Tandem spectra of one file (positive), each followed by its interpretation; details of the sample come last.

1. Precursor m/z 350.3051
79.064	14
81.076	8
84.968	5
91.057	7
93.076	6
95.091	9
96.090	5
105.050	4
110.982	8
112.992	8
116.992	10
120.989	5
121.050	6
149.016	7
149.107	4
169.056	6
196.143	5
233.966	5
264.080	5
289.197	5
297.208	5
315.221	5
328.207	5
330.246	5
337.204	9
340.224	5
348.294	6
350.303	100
Unassigned. Retention time: 3.9 min.

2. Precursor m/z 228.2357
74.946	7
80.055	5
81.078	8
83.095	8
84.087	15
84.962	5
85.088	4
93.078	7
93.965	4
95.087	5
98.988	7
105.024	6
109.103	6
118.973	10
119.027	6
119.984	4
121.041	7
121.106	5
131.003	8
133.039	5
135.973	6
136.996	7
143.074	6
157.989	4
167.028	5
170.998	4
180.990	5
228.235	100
Unassigned. Retention time: 3.8 min.

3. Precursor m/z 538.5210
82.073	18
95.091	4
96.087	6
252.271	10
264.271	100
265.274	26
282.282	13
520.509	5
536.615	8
[M+H]+ of Cer 18:1;O2/16:0, C34H67NO3 (rule-based lipid annotation). Double-bond positions are not determined. Retention time: 6.0 min.
Peak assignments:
- 252.271 C17H34N+
- 264.271 C18H34N+
- 282.282 C18H36NO+
- 520.509 C34H66NO2+ (H2O lost)

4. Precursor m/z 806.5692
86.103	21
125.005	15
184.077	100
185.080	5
Lipid PC 38:6 (C46H80NO8P, [M+H]+); chains and positions are not fixed. Estimated probability 0.93. Retention time: 5.9 min.
Peak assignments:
- 184.077 C12H10NO+

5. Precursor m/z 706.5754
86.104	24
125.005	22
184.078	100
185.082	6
Lipid PC O-31:0 (C39H80NO7P, [M+H]+); chains and positions are not fixed. Estimated probability 0.97. Retention time: 6.0 min.
Peak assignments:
- 184.078 C12H10NO+

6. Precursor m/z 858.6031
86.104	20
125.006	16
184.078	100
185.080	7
C50H85NO8P+; most likely C50H84NO8P as [M+H]+. No structure assigned. Estimated probability 0.96. Retention time: 5.6 min.
Peak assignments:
- 184.078 C12H10NO+

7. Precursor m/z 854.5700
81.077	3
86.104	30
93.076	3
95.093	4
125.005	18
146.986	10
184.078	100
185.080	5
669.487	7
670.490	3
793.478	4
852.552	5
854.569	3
C50H81NO8P+; most likely C50H80NO8P as [M+H]+. No structure assigned. Estimated probability 0.92. Retention time: 5.2 min.
Peak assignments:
- 146.986 C4H4O4P+
- 184.078 C12H10NO+
- 854.569 C50H81NO8P+ (precursor)

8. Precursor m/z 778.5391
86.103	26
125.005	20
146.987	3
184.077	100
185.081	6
C44H77NO8P+; most likely C44H76NO8P as [M+H]+. No structure assigned. Estimated probability 0.93. Retention time: 5.3 min.
Peak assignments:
- 184.077 C12H10NO+

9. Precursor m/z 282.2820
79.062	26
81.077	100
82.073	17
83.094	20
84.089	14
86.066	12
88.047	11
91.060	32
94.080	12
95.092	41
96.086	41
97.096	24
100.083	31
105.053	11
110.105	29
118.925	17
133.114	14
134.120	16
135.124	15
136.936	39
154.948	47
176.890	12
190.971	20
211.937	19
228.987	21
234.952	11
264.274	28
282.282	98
No annotation. Retention time: 4.4 min.

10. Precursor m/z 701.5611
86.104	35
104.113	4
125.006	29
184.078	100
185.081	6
Lipid SM 34:2;O2 (C39H77N2O6P, [M+H]+); chains and positions are not fixed. Estimated probability 0.92. Retention time: 4.7 min.
Peak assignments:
- 184.078 C12H10NO+

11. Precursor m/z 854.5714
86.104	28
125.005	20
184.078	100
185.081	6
C50H81NO8P+; most likely C50H80NO8P as [M+H]+. No structure assigned. Estimated probability 0.93. Retention time: 5.1 min.
Peak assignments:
- 184.078 C12H10NO+

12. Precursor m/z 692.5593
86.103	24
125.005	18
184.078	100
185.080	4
Lipid PC O-30:0 (C38H78NO7P, [M+H]+); chains and positions are not fixed. Estimated probability 0.98. Retention time: 5.7 min.
Peak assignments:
- 184.078 C12H10NO+

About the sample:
Species: Mus musculus
Mass spectrometer: impact
Study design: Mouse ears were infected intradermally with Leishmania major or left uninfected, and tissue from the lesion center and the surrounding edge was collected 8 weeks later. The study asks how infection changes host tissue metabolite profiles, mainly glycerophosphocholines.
Extract: organic (dichloromethane:methanol 3:1)
Treatment: Leishmania major infection
Time: 8 weeks post-infection
Material: ear tissue, lesion site or matched center
Study: Leishmania major ear infection Apr 2017
